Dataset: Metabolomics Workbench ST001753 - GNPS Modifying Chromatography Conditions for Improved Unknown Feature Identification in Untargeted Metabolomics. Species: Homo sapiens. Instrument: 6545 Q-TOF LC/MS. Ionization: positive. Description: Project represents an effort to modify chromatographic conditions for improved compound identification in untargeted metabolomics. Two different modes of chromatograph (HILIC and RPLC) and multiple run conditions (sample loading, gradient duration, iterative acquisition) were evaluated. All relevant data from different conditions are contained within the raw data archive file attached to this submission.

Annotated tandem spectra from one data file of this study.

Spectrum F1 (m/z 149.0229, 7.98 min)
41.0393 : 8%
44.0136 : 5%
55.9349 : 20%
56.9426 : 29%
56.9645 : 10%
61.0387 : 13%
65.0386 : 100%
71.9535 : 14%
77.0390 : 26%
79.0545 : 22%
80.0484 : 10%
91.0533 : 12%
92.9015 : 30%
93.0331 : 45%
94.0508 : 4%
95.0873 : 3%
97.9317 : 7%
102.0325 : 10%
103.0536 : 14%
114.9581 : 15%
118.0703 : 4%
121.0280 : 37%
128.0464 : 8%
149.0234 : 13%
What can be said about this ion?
The ion is C8H5O3+. (p = 1.00)

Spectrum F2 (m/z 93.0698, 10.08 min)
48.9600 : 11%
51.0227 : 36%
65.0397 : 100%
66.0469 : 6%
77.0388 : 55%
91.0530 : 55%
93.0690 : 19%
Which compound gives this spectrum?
Tentative composition C7H9+. (p = 0.90)

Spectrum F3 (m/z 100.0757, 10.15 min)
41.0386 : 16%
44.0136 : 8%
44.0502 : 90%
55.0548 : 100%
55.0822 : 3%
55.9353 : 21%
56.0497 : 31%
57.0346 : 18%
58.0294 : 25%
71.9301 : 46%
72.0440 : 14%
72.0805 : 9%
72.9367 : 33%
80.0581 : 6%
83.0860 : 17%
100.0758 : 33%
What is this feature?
Peaks explained: 55.0548 C4H7+, 44.0502 C2H6N+. Ion C5H10NO+, likely [M+H]+ of C5H9NO; structure open. (p = 0.94).
Candidates for C5H9NO [M+H]+, with the chance of each: 1,3-dimethylazetidin-2-one, CC1CN(C)C1=O 11%; none of these 89%
